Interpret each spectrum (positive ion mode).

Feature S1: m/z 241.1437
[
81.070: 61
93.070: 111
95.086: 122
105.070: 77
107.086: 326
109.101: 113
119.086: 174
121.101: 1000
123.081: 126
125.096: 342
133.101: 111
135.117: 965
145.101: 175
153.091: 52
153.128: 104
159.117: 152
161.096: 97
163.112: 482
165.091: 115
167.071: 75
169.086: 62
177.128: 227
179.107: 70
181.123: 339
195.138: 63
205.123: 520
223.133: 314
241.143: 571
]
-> C13H21O4+; most likely C13H20O4 as [M+H]+. No structure assigned. Retention time: 8.3 min.
Peak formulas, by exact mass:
- 81.070 = C6H9+
- 93.070 = C7H9+
- 95.086 = C7H11+
- 105.070 = C8H9+
- 107.086 = C8H11+
- 109.101 = C8H13+
- 119.086 = C9H11+
- 121.101 = C9H13+
- 123.081 = C8H11O+
- 125.096 = C8H13O+
- 133.101 = C10H13+
- 135.117 = C10H15+
- 145.101 = C11H13+ loss of C2H8O4
- 153.091 = C9H13O2+ loss of C4H8O2
- 153.128 = C10H17O+ loss of C3H4O3
- 159.117 = C12H15+ loss of CH6O4
- 161.096 = C11H13O+ loss of C2H8O3
- 163.112 = C11H15O+ loss of C2H6O3
- 165.091 = C10H13O2+ loss of C3H8O2
- 167.071 = C9H11O3+ loss of C4H10O
- 169.086 = C9H13O3+ loss of C4H8O
- 177.128 = C12H17O+ loss of CH2O2 + H2O
- 179.107 = C11H15O2+ loss of C2H6O2
- 181.123 = C11H17O2+ loss of C2H4O2
- 195.138 = C12H19O2+ loss of CH2O2
- 205.123 = C13H17O2+ loss of 2 H2O
- 223.133 = C13H19O3+ loss of H2O
- 241.143 = C13H21O4+ (precursor)

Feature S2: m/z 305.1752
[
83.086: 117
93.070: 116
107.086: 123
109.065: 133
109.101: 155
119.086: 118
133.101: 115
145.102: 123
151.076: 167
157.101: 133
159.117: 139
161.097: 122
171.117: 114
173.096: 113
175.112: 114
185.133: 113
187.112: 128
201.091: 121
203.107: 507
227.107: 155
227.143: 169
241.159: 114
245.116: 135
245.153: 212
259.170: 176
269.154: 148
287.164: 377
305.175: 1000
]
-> Composition C18H25O4+; not identified further. Retention time: 8.1 min.
Peak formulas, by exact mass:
- 83.086 = C6H11+
- 93.070 = C7H9+
- 107.086 = C8H11+
- 109.065 = C7H9O+
- 109.101 = C8H13+
- 119.086 = C9H11+
- 133.101 = C10H13+
- 145.102 = C11H13+
- 151.076 = C9H11O2+
- 157.101 = C12H13+
- 159.117 = C12H15+
- 161.097 = C11H13O+
- 171.117 = C13H15+
- 173.096 = C12H13O+
- 175.112 = C12H15O+
- 185.133 = C14H17+
- 187.112 = C13H15O+
- 201.091 = C13H13O2+
- 203.107 = C13H15O2+
- 227.107 = C15H15O2+ loss of C3H10O2
- 227.143 = C16H19O+ loss of C2H6O3
- 241.159 = C17H21O+ loss of CH2O2 + H2O
- 245.116 = C15H17O3+ loss of C3H8O
- 245.153 = C16H21O2+ loss of C2H4O2
- 259.170 = C17H23O2+ loss of CH2O2
- 269.154 = C18H21O2+ loss of 2 H2O
- 287.164 = C18H23O3+ loss of H2O
- 305.175 = C18H25O4+ (precursor)

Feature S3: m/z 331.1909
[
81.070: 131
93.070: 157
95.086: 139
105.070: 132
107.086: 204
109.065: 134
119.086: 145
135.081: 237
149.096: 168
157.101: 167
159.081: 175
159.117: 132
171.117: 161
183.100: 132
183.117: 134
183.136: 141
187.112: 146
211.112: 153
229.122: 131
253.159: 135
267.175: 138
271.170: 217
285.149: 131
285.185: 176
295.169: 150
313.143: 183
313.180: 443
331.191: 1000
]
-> Composition C20H27O4+; not identified further. Retention time: 8.3 min.
Peak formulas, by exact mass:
- 81.070 = C6H9+
- 93.070 = C7H9+
- 95.086 = C7H11+
- 105.070 = C8H9+
- 107.086 = C8H11+
- 109.065 = C7H9O+
- 119.086 = C9H11+
- 135.081 = C9H11O+
- 149.096 = C10H13O+
- 157.101 = C12H13+
- 159.081 = C11H11O+
- 159.117 = C12H15+
- 171.117 = C13H15+
- 183.117 = C14H15+
- 187.112 = C13H15O+
- 211.112 = C15H15O+
- 229.122 = C15H17O2+
- 253.159 = C18H21O+ loss of C2H6O3
- 267.175 = C19H23O+ loss of CH2O2 + H2O
- 271.170 = C18H23O2+ loss of C2H4O2
- 285.149 = C18H21O3+ loss of C2H6O
- 285.185 = C19H25O2+ loss of CH2O2
- 295.169 = C20H23O2+ loss of 2 H2O
- 313.180 = C20H25O3+ loss of H2O
- 331.191 = C20H27O4+ (precursor)

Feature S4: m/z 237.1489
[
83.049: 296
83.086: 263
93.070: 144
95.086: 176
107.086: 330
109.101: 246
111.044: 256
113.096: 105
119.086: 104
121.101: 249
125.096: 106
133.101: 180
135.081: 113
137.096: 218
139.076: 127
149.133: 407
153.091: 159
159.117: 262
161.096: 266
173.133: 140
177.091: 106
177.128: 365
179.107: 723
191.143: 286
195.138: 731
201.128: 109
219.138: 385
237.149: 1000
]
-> C14H21O3+; most likely C14H20O3 as [M+H]+. No structure assigned. Retention time: 8.2 min.
Peak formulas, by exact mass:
- 83.049 = C5H7O+
- 83.086 = C6H11+
- 93.070 = C7H9+
- 95.086 = C7H11+
- 107.086 = C8H11+
- 109.101 = C8H13+
- 111.044 = C6H7O2+
- 113.096 = C7H13O+
- 119.086 = C9H11+
- 121.101 = C9H13+
- 125.096 = C8H13O+
- 133.101 = C10H13+
- 135.081 = C9H11O+
- 137.096 = C9H13O+
- 139.076 = C8H11O2+ loss of C6H10O
- 149.133 = C11H17+ loss of C3H4O3
- 153.091 = C9H13O2+ loss of C5H8O
- 159.117 = C12H15+ loss of C2H6O3
- 161.096 = C11H13O+ loss of C3H8O2
- 173.133 = C13H17+ loss of CH2O2 + H2O
- 177.091 = C11H13O2+ loss of C3H8O
- 177.128 = C12H17O+ loss of C2H4O2
- 179.107 = C11H15O2+ loss of C3H6O
- 191.143 = C13H19O+ loss of CH2O2
- 195.138 = C12H19O2+ loss of C2H2O
- 201.128 = C14H17O+ loss of 2 H2O
- 219.138 = C14H19O2+ loss of H2O
- 237.149 = C14H21O3+ (precursor)

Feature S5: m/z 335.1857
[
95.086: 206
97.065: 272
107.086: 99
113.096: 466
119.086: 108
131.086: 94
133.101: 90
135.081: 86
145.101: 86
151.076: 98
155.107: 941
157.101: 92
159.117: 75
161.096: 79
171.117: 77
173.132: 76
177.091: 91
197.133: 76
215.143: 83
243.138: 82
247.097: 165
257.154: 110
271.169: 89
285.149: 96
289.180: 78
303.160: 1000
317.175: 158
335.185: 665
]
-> Composition C19H27O5+; not identified further. Retention time: 8.2 min.
Peak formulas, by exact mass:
- 95.086 = C7H11+
- 97.065 = C6H9O+
- 107.086 = C8H11+
- 113.096 = C7H13O+
- 119.086 = C9H11+
- 131.086 = C10H11+
- 133.101 = C10H13+
- 135.081 = C9H11O+
- 145.101 = C11H13+
- 151.076 = C9H11O2+
- 155.107 = C9H15O2+
- 157.101 = C12H13+
- 159.117 = C12H15+
- 161.096 = C11H13O+
- 171.117 = C13H15+
- 173.132 = C13H17+
- 177.091 = C11H13O2+
- 197.133 = C15H17+
- 215.143 = C15H19O+
- 243.138 = C16H19O2+ loss of C3H8O3
- 247.097 = C14H15O4+ loss of C5H12O
- 257.154 = C17H21O2+ loss of C2H6O3
- 271.169 = C18H23O2+ loss of CH2O2 + H2O
- 285.149 = C18H21O3+ loss of CH6O2
- 289.180 = C18H25O3+ loss of CH2O2
- 303.160 = C18H23O4+ loss of CH4O
- 317.175 = C19H25O4+ loss of H2O
- 335.185 = C19H27O5+ (precursor)

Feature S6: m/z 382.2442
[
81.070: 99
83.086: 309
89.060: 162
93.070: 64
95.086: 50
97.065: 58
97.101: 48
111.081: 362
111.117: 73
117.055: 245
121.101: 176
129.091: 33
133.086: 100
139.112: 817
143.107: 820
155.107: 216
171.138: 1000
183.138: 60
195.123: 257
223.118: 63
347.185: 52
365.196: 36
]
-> C17H36NO8+; most likely C17H32O8 as [M+NH4]+. No structure assigned. Retention time: 8.1 min.
Peak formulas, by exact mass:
- 81.070 = C6H9+
- 83.086 = C6H11+
- 89.060 = C4H9O2+
- 93.070 = C7H9+
- 95.086 = C7H11+
- 97.065 = C6H9O+
- 97.101 = C7H13+
- 111.081 = C7H11O+
- 111.117 = C8H15+
- 117.055 = C5H9O3+
- 121.101 = C9H13+
- 133.086 = C6H13O3+
- 139.112 = C9H15O+
- 143.107 = C8H15O2+
- 155.107 = C9H15O2+
- 171.138 = C10H19O2+
- 183.138 = C11H19O2+
- 195.123 = C8H19O5+
- 223.118 = C9H19O6+

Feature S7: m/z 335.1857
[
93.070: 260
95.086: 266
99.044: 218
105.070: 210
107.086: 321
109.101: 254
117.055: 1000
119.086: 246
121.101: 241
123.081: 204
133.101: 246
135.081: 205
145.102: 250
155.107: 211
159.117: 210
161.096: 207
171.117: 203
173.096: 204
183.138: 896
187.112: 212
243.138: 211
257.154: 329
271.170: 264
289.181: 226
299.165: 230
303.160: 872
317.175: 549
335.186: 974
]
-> Composition C19H27O5+; not identified further. Retention time: 8.3 min.
Peak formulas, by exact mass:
- 93.070 = C7H9+
- 95.086 = C7H11+
- 99.044 = C5H7O2+
- 105.070 = C8H9+
- 107.086 = C8H11+
- 109.101 = C8H13+
- 117.055 = C5H9O3+
- 119.086 = C9H11+
- 121.101 = C9H13+
- 123.081 = C8H11O+
- 133.101 = C10H13+
- 135.081 = C9H11O+
- 145.102 = C11H13+
- 155.107 = C9H15O2+
- 159.117 = C12H15+
- 161.096 = C11H13O+
- 171.117 = C13H15+
- 173.096 = C12H13O+
- 183.138 = C11H19O2+
- 187.112 = C13H15O+
- 243.138 = C16H19O2+ loss of C3H8O3
- 257.154 = C17H21O2+ loss of C2H6O3
- 271.170 = C18H23O2+ loss of CH2O2 + H2O
- 289.181 = C18H25O3+ loss of CH2O2
- 299.165 = C19H23O3+ loss of 2 H2O
- 303.160 = C18H23O4+ loss of CH4O
- 317.175 = C19H25O4+ loss of H2O
- 335.186 = C19H27O5+ (precursor)

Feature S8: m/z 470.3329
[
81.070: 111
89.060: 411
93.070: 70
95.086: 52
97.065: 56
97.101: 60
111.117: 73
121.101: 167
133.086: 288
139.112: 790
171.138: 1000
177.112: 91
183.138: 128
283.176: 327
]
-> C22H48NO9+; most likely C22H44O9 as [M+NH4]+. No structure assigned. Retention time: 8.3 min.
Peak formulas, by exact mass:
- 81.070 = C6H9+
- 89.060 = C4H9O2+
- 93.070 = C7H9+
- 95.086 = C7H11+
- 97.065 = C6H9O+
- 97.101 = C7H13+
- 111.117 = C8H15+
- 121.101 = C9H13+
- 133.086 = C6H13O3+
- 139.112 = C9H15O+
- 171.138 = C10H19O2+
- 177.112 = C8H17O4+
- 183.138 = C11H19O2+
- 283.176 = C12H27O7+

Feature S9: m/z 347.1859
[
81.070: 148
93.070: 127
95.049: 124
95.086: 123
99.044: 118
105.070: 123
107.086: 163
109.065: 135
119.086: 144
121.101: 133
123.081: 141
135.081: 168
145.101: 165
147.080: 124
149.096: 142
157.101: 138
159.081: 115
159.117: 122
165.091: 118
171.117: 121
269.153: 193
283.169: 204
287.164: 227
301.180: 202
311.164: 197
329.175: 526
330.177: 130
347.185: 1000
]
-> Composition C20H27O5+; not identified further. Retention time: 8.2 min.
Peak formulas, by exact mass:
- 81.070 = C6H9+
- 93.070 = C7H9+
- 95.049 = C6H7O+
- 95.086 = C7H11+
- 99.044 = C5H7O2+
- 105.070 = C8H9+
- 107.086 = C8H11+
- 109.065 = C7H9O+
- 119.086 = C9H11+
- 121.101 = C9H13+
- 123.081 = C8H11O+
- 135.081 = C9H11O+
- 145.101 = C11H13+
- 147.080 = C10H11O+
- 149.096 = C10H13O+
- 157.101 = C12H13+
- 159.081 = C11H11O+
- 159.117 = C12H15+
- 165.091 = C10H13O2+
- 171.117 = C13H15+
- 269.153 = C18H21O2+ loss of C2H6O3
- 283.169 = C19H23O2+ loss of CH2O2 + H2O
- 287.164 = C18H23O3+ loss of C2H4O2
- 301.180 = C19H25O3+ loss of CH2O2
- 311.164 = C20H23O3+ loss of 2 H2O
- 329.175 = C20H25O4+ loss of H2O
- 347.185 = C20H27O5+ (precursor)

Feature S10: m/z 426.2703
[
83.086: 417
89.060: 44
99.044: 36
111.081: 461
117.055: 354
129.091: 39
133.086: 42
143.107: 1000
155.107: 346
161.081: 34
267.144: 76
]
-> C19H40NO9+; most likely C19H36O9 as [M+NH4]+. No structure assigned. Retention time: 8.2 min.
Peak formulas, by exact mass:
- 83.086 = C6H11+
- 89.060 = C4H9O2+
- 111.081 = C7H11O+
- 117.055 = C5H9O3+
- 133.086 = C6H13O3+
- 143.107 = C8H15O2+
- 155.107 = C9H15O2+
- 267.144 = C11H23O7+
Possible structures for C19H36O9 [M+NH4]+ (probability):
- COC(=O)CCCCCCOCCOCCOCCOCCOCC(=O)OC (in silico) (11%)
- other (89%)

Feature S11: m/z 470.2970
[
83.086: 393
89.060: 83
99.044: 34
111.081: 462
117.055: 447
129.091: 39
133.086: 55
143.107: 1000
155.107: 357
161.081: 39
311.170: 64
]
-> C21H44NO10+; most likely C21H40O10 as [M+NH4]+. No structure assigned. Retention time: 8.2 min.
Peak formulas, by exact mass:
- 83.086 = C6H11+
- 89.060 = C4H9O2+
- 111.081 = C7H11O+
- 117.055 = C5H9O3+
- 133.086 = C6H13O3+
- 143.107 = C8H15O2+
- 155.107 = C9H15O2+
- 311.170 = C13H27O8+
Possible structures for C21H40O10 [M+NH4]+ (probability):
- COC(=O)CCCCCCOCCOCCOCCOCCOCCOCC(=O)OC (in silico) (10%)
- other (90%)

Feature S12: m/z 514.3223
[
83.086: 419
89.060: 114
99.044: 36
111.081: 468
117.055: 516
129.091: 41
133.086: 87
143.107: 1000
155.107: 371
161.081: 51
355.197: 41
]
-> C23H48NO11+; most likely C23H44O11 as [M+NH4]+. No structure assigned. Retention time: 8.2 min.
Peak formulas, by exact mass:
- 83.086 = C6H11+
- 89.060 = C4H9O2+
- 111.081 = C7H11O+
- 117.055 = C5H9O3+
- 129.091 = C7H13O2+
- 133.086 = C6H13O3+
- 143.107 = C8H15O2+
- 155.107 = C9H15O2+
- 161.081 = C7H13O4+
- 355.197 = C15H31O9+

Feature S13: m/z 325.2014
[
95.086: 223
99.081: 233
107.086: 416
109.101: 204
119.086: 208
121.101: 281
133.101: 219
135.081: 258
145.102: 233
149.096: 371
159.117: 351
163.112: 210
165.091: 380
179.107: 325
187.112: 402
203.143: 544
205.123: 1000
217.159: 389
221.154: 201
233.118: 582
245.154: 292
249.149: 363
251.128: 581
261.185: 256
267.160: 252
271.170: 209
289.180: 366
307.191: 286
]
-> Composition C18H29O5+; not identified further. Retention time: 8.2 min.
Peak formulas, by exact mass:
- 95.086 = C7H11+
- 99.081 = C6H11O+
- 107.086 = C8H11+
- 109.101 = C8H13+
- 119.086 = C9H11+
- 121.101 = C9H13+
- 133.101 = C10H13+
- 135.081 = C9H11O+
- 145.102 = C11H13+
- 149.096 = C10H13O+
- 159.117 = C12H15+
- 163.112 = C11H15O+
- 165.091 = C10H13O2+
- 179.107 = C11H15O2+
- 203.143 = C14H19O+
- 205.123 = C13H17O2+
- 217.159 = C15H21O+
- 221.154 = C14H21O2+
- 245.154 = C16H21O2+ loss of C2H8O3
- 249.149 = C15H21O3+ loss of C3H8O2
- 251.128 = C14H19O4+ loss of C4H10O
- 261.185 = C17H25O2+ loss of CH2O2 + H2O
- 267.160 = C15H23O4+ loss of C3H6O
- 271.170 = C18H23O2+ loss of 3 H2O
- 289.180 = C18H25O3+ loss of 2 H2O
- 307.191 = C18H27O4+ loss of H2O

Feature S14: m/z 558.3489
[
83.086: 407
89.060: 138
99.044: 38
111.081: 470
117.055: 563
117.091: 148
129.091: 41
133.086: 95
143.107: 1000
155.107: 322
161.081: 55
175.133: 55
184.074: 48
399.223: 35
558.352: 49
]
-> C25H52NO12+; most likely C25H48O12 as [M+NH4]+. No structure assigned. Likely class: Carboxylic acids and derivatives. Retention time: 8.2 min.
Peak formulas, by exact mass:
- 83.086 = C6H11+
- 89.060 = C4H9O2+
- 111.081 = C7H11O+
- 117.055 = C5H9O3+
- 117.091 = C6H13O2+
- 129.091 = C7H13O2+
- 133.086 = C6H13O3+
- 143.107 = C8H15O2+
- 155.107 = C9H15O2+
- 161.081 = C7H13O4+
- 175.133 = C9H19O3+
- 558.352 = C25H52NO12+ (precursor)

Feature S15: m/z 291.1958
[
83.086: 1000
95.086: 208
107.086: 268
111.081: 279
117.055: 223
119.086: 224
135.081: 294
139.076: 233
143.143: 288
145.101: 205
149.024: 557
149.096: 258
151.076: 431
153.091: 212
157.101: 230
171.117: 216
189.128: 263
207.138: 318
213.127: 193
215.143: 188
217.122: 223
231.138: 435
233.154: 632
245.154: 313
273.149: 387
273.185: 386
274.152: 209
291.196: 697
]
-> Composition C18H27O3+; not identified further. Retention time: 8.3 min.
Peak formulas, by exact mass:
- 83.086 = C6H11+
- 95.086 = C7H11+
- 107.086 = C8H11+
- 111.081 = C7H11O+
- 117.055 = C5H9O3+
- 119.086 = C9H11+
- 135.081 = C9H11O+
- 139.076 = C8H11O2+
- 143.143 = C9H19O+
- 145.101 = C11H13+
- 149.024 = C8H5O3+
- 149.096 = C10H13O+
- 151.076 = C9H11O2+
- 153.091 = C9H13O2+
- 157.101 = C12H13+
- 171.117 = C13H15+
- 189.128 = C13H17O+
- 207.138 = C13H19O2+ loss of C5H8O
- 213.127 = C15H17O+ loss of C3H10O2
- 215.143 = C15H19O+ loss of C3H8O2
- 217.122 = C14H17O2+ loss of C4H10O
- 231.138 = C15H19O2+ loss of C3H8O
- 233.154 = C15H21O2+ loss of C3H6O
- 245.154 = C16H21O2+ loss of C2H6O
- 273.185 = C18H25O2+ loss of H2O
- 291.196 = C18H27O3+ (precursor)

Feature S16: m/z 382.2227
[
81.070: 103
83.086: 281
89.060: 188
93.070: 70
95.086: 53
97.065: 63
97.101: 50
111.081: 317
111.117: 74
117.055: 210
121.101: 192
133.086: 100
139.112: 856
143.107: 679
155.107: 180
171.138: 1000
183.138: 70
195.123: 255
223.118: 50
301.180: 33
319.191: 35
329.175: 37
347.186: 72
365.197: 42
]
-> C20H32NO6+; most likely C20H28O6 as [M+NH4]+. No structure assigned. Retention time: 8.1 min.
Peak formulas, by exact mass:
- 81.070 = C6H9+
- 83.086 = C6H11+
- 89.060 = C4H9O2+
- 93.070 = C7H9+
- 95.086 = C7H11+
- 97.065 = C6H9O+
- 97.101 = C7H13+
- 111.081 = C7H11O+
- 111.117 = C8H15+
- 117.055 = C5H9O3+
- 121.101 = C9H13+
- 133.086 = C6H13O3+
- 139.112 = C9H15O+
- 143.107 = C8H15O2+
- 155.107 = C9H15O2+
- 171.138 = C10H19O2+
- 183.138 = C11H19O2+
- 195.123 = C8H19O5+
- 223.118 = C9H19O6+
- 347.186 = C20H27O5+ loss of H2O + NH3
- 365.197 = C20H29O6+ loss of NH3

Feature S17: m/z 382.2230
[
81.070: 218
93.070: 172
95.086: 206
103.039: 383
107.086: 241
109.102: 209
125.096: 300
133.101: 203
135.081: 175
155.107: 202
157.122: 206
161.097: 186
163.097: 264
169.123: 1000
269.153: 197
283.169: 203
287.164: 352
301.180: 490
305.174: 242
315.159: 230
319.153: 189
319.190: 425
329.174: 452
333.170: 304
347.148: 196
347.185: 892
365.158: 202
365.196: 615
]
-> C20H32NO6+; most likely C20H28O6 as [M+NH4]+. No structure assigned. Retention time: 8.2 min.
Peak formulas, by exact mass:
- 81.070 = C6H9+
- 93.070 = C7H9+
- 95.086 = C7H11+
- 103.039 = C4H7O3+
- 107.086 = C8H11+
- 109.102 = C8H13+
- 125.096 = C8H13O+
- 133.101 = C10H13+
- 135.081 = C9H11O+
- 155.107 = C9H15O2+
- 157.122 = C9H17O2+
- 161.097 = C11H13O+
- 163.097 = C7H15O4+
- 169.123 = C10H17O2+
- 269.153 = C18H21O2+
- 283.169 = C19H23O2+ loss of CH9NO4
- 287.164 = C18H23O3+ loss of C2H9NO3
- 301.180 = C19H25O3+ loss of CH7NO3
- 305.174 = C18H25O4+ loss of C2H7NO2
- 315.159 = C19H23O4+ loss of CH9NO2
- 319.153 = C18H23O5+ loss of C2H9NO
- 319.190 = C19H27O4+ loss of CH5NO2
- 329.174 = C20H25O4+ loss of 2 H2O + NH3
- 333.170 = C19H25O5+ loss of CH7NO
- 347.185 = C20H27O5+ loss of H2O + NH3
- 365.196 = C20H29O6+ loss of NH3

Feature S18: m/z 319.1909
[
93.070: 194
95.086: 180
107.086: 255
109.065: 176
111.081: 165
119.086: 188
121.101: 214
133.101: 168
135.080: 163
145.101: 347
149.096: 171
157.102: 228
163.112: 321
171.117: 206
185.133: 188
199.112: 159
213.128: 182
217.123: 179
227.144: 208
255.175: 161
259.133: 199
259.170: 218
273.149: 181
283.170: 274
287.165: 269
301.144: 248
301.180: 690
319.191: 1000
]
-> Composition C19H27O4+; not identified further. Retention time: 8.2 min.
Peak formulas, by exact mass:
- 93.070 = C7H9+
- 95.086 = C7H11+
- 107.086 = C8H11+
- 109.065 = C7H9O+
- 111.081 = C7H11O+
- 119.086 = C9H11+
- 121.101 = C9H13+
- 133.101 = C10H13+
- 135.080 = C9H11O+
- 145.101 = C11H13+
- 149.096 = C10H13O+
- 157.102 = C12H13+
- 163.112 = C11H15O+
- 171.117 = C13H15+
- 185.133 = C14H17+
- 199.112 = C14H15O+
- 213.128 = C15H17O+
- 217.123 = C14H17O2+
- 227.144 = C16H19O+ loss of C3H8O3
- 255.175 = C18H23O+ loss of CH2O2 + H2O
- 259.133 = C16H19O3+ loss of C3H8O
- 259.170 = C17H23O2+ loss of C2H4O2
- 273.149 = C17H21O3+ loss of C2H6O
- 283.170 = C19H23O2+ loss of 2 H2O
- 287.165 = C18H23O3+ loss of CH4O
- 301.180 = C19H25O3+ loss of H2O
- 319.191 = C19H27O4+ (precursor)

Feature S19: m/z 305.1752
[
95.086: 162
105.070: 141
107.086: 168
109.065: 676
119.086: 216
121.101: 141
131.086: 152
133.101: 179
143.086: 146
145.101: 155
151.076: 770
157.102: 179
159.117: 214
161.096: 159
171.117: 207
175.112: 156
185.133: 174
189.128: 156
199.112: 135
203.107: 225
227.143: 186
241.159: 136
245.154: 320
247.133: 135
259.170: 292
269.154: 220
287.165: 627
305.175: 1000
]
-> Composition C18H25O4+; not identified further. Retention time: 8.2 min.
Peak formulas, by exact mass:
- 95.086 = C7H11+
- 105.070 = C8H9+
- 107.086 = C8H11+
- 109.065 = C7H9O+
- 119.086 = C9H11+
- 121.101 = C9H13+
- 131.086 = C10H11+
- 133.101 = C10H13+
- 143.086 = C11H11+
- 145.101 = C11H13+
- 151.076 = C9H11O2+
- 157.102 = C12H13+
- 159.117 = C12H15+
- 161.096 = C11H13O+
- 171.117 = C13H15+
- 175.112 = C12H15O+
- 185.133 = C14H17+
- 189.128 = C13H17O+
- 199.112 = C14H15O+
- 203.107 = C13H15O2+
- 227.143 = C16H19O+ loss of C2H6O3
- 241.159 = C17H21O+ loss of CH2O2 + H2O
- 245.154 = C16H21O2+ loss of C2H4O2
- 247.133 = C15H19O3+ loss of C3H6O
- 259.170 = C17H23O2+ loss of CH2O2
- 269.154 = C18H21O2+ loss of 2 H2O
- 287.165 = C18H23O3+ loss of H2O
- 305.175 = C18H25O4+ (precursor)

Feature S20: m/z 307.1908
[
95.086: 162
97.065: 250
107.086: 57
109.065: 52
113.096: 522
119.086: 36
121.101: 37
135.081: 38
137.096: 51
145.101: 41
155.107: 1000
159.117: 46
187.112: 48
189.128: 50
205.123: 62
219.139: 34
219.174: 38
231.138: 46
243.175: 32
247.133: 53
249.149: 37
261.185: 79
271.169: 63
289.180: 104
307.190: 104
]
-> Composition C18H27O4+; not identified further. Retention time: 8.1 min.
Peak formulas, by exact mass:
- 95.086 = C7H11+
- 97.065 = C6H9O+
- 107.086 = C8H11+
- 109.065 = C7H9O+
- 113.096 = C7H13O+
- 137.096 = C9H13O+
- 145.101 = C11H13+
- 155.107 = C9H15O2+
- 159.117 = C12H15+
- 187.112 = C13H15O+
- 189.128 = C13H17O+
- 205.123 = C13H17O2+
- 231.138 = C15H19O2+ loss of C3H8O2
- 247.133 = C15H19O3+ loss of C3H8O
- 261.185 = C17H25O2+ loss of CH2O2
- 271.169 = C18H23O2+ loss of 2 H2O
- 289.180 = C18H25O3+ loss of H2O
- 307.190 = C18H27O4+ (precursor)

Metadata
Source given for the study: Ocean Environmental Samples
Acquired on: Q Exactive
Method: Q Exactive
Title: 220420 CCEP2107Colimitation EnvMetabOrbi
